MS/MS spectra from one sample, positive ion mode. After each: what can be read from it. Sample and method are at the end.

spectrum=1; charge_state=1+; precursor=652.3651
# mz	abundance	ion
70.0648	193	C4H8N+
86.0961	103	C5H12N+
126.0543	39	C6H8NO2+
164.0937	23
167.1172	24
180.1125	63	C9H14N3O+
181.0968	85	C9H13N2O2+
183.1486	50
195.1117	42	C10H15N2O2+
198.1229	36	C9H16N3O2+
207.0997	46
208.1078	280	C10H14N3O2+
209.0921	92	C10H13N2O3+
211.1437	66	C11H19N2O2+
217.1180	603
218.1220	55
226.1180	73	C10H16N3O3+
276.1706	92	C15H22N3O2+
314.1708	710
315.1748	110
321.1921	85	C16H25N4O3+
322.1765	188
323.1790	42
339.2023	101
634.3565	40	C30H48N7O8+ (loss of H2O)
635.3502	35
650.8220	32
652.3656	999	precursor
ID: C30H50N7O9+; most likely C30H49N7O9 as [M+H]+. No structure assigned. Likely class: Polypeptides. Confidence 0.96. It comes off at 198 s.
Possible structures for C30H49N7O9 [M+H]+ (probability): 0.16 CC(C)CC(NC(=O)C1CCCN1C(=O)C(N)CCC(N)=O)C(=O)N1CCCC1C(=O)N1CCCC1C(=O)NC(C(=O)O)C(C)O (in silico); 0.84 other

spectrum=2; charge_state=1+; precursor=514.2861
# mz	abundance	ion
70.0648	519	C4H8N+
72.0801	95	C4H10N+
86.0962	113	C5H12N+
102.0546	48	C4H8NO2+
110.0699	65
120.0801	45
127.0861	107	C6H11N2O+
129.1019	39	C6H13N2O+
132.0831	53
132.1011	51	C6H14NO2+
155.0814	365	C7H11N2O2+
159.0762	83	C6H11N2O3+
169.1327	80	C9H17N2O+
183.1491	52
187.0708	92	C7H11N2O4+
197.1288	160	C10H17N2O2+
198.1237	56	C9H16N3O2+
226.1205	86
229.1547	202	C11H21N2O3+
243.1348	89	C14H17N3O+•
244.1296	48	C10H18N3O4+
256.1285	52	C11H18N3O4+
284.1241	171	C12H18N3O5+
302.1375	54
415.2188	75	C18H31N4O7+ (loss of C5H9NO)
514.2859	999	precursor
ID: C23H40N5O8+; most likely C23H39N5O8 as [M+H]+. No structure assigned. Confidence 0.96. It comes off at 209 s.

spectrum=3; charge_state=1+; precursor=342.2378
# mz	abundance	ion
70.0645	605	C4H8N+
71.0679	28
84.0803	45	C5H10N+
86.0960	322	C5H12N+
87.0996	15
98.0595	21	C5H8NO+
110.0711	27
120.0810	32
125.0704	21
127.0860	15
129.1025	31	C6H13N2O+
130.0854	27
132.1013	18	C6H14NO2+
147.1120	34
155.0812	17
156.0761	20
167.0805	28
183.1481	170
184.1082	16
184.1513	27
211.1442	209	C11H19N2O2+ (loss of C6H13NO2)
212.1029	34
212.1457	25
229.1541	999	C11H21N2O3+ (loss of C6H11NO)
230.1573	104
285.1750	24
289.1597	16
342.2381	570	precursor
ID: [M+H]+, C17H31N3O4, CCC(C)C(N)C(=O)N1CCCC1C(=O)NC(C(=O)O)C(C)CC, diprotin A [level 2] Stereochemistry is not determined. Class: Organic acids and derivatives / Carboxylic acids and derivatives. It comes off at 215 s.

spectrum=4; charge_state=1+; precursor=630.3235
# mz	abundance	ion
70.0646	127	C4H8N+
84.0803	33
120.0803	62
129.1017	142	C6H13N2O+
130.0496	58	C5H8NO3+
147.0759	332	C5H11N2O3+
148.0786	21
171.1125	15
199.1073	23
217.1322	28
222.1231	55	C11H16N3O2+
227.1024	96
231.1489	16
240.1340	137	C11H18N3O3+
241.1358	30
244.1286	999
245.1310	148
304.1652	35
309.1914	30
337.1866	36
359.2075	33
369.1914	92
370.1950	18
387.2023	63
391.1973	31
525.2670	23
628.3737	17
630.3240	889	precursor
ID: C30H44N7O8+; most likely C30H43N7O8 as [M+H]+. No structure assigned. Likely class: Polypeptides. Confidence 0.98. It comes off at 217 s.
Possible structures for C30H43N7O8 [M+H]+ (probability): 0.23 NCCCCC(NC(=O)C1CCC(=O)N1)C(=O)NC(Cc1ccccc1)C(=O)N1CCCC1C(=O)NC(CCC(N)=O)C(=O)O (in silico); 0.77 other

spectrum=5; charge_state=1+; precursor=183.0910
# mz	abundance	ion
70.0653	7
115.0538	197	C9H7+ (loss of C3H4N2)
116.0568	18
129.0694	6
137.0702	7
138.1274	13
140.0491	6
141.0561	5
142.0648	44	C10H8N+ (loss of C2H3N)
155.1543	15
156.0801	7
167.0608	12	C11H7N2+ (loss of CH4)
168.0678	45	C11H8N2+•
169.0711	6
181.0752	6
183.0914	999	precursor
ID: Harman, Cc1nccc2c1[nH]c1ccccc12; C12H10N2, [M+H]+. No standard was run. Likely class: Harmala alkaloids. Confidence 0.92. It comes off at 218 s.
Possible structures for C12H10N2 [M+H]+ (probability): 0.92 Harman, Cc1nccc2c1[nH]c1ccccc12; 0.08 other

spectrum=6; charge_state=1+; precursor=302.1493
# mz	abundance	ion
70.0646	162
84.0805	40
86.0961	54
114.0549	122
116.0699	137
117.0564	29
120.0809	52
125.0712	34
129.1023	31
130.0651	154
132.0807	441	C9H10N+ (loss of C7H10N2O3)
142.0650	87
144.0806	98	C10H10N+ (loss of C6H10N2O3)
159.0915	999	C10H11N2+ (loss of C6H9NO3)
160.0943	119
167.0592	69
170.0596	176	C11H8NO+ (loss of C5H12N2O2)
171.0766	60
185.0698	40
211.0864	91
235.0849	29
239.0810	28
257.1298	28
283.1073	181
284.1119	46
285.1233	622	C16H17N2O3+ (loss of NH3)
286.1267	119
302.1499	237	precursor
ID: C16H19N3O3, [M+H]+: trp-pro or an isomer (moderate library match). NC(Cc1c[nH]c2ccccc12)C(=O)N1CCCC1C(=O)O. Belongs to Organic acids and derivatives > Carboxylic acids and derivatives. It comes off at 220 s.

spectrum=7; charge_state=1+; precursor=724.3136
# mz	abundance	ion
70.0648	172	C4H8N+
120.0806	224
141.1017	35	C7H13N2O+
157.0968	162	C7H13N2O2+
167.0813	177	C8H11N2O2+
169.0964	63	C8H13N2O2+
171.0760	35	C7H11N2O3+
185.0913	317	C8H13N2O3+
189.0865	92	C7H13N2O4+
200.1388	36	C9H18N3O2+
207.1123	119	C11H15N2O2+
217.0817	409
218.0853	36
235.1080	142	C12H15N2O3+
238.1187	59	C11H16N3O3+
253.1177	166
256.1280	66	C11H18N3O4+
288.1191	141
312.1194	56
314.1490	127	C17H20N3O3+
322.1398	54
332.1610	50
340.1501	47
437.2025	263
438.2050	53
508.2393	33
619.2718	49	C28H39N6O10+ (loss of C3H7NO3)
724.3137	999	precursor
ID: C31H46N7O13+; most likely C31H45N7O13 as [M+H]+. No structure assigned. Confidence 0.90. It comes off at 221 s.

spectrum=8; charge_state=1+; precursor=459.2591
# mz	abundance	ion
70.0648	999	C4H8N+
72.0803	169	C4H10N+
84.0441	53	C4H6NO+
84.0809	46	C5H10N+
86.0964	178	C5H12N+
98.0592	144	C5H8NO+
110.0709	107	C5H8N3+
120.0808	75
126.0547	143	C6H8NO2+
129.1022	75	C6H13N2O+
156.0771	51	C6H10N3O2+
167.1183	48	C9H15N2O+
169.1334	311	C9H17N2O+
183.1501	62
184.1436	61	C9H18N3O+
197.1283	610	C10H17N2O2+
198.1315	60
211.1439	96	C11H19N2O2+
215.1401	66
229.1545	140	C11H21N2O3+
263.1388	758	C14H19N2O3+ (loss of C10H16N2O2)
264.1423	73
354.2012	130	C17H28N3O5+ (loss of C7H7N)
354.7007	52
360.1921	515	C19H26N3O4+ (loss of C5H9NO)
361.1945	116
457.2587	110
459.2598	753	precursor
ID: C24H35N4O5+; most likely C24H34N4O5 as [M+H]+. No structure assigned. Likely class: Polypeptides. Confidence 0.97. It comes off at 227 s.
Possible structures for C24H34N4O5 [M+H]+ (probability): 0.22 CC(C)C(N)C(=O)N1CCCC1C(=O)N1CCCC1C(=O)NC(Cc1ccccc1)C(=O)O (in silico); 0.78 other

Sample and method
Sample origin: Burkholderia
Mass spectrometer: impact
Medium: LB
Strain: Burkholderia thailandensis E264
Time: 48 h
Extract: solid-phase extraction
Dataset: Burkholderia trimethoprim LB
Tags: Burkholderia, Trimethoprim
MassIVE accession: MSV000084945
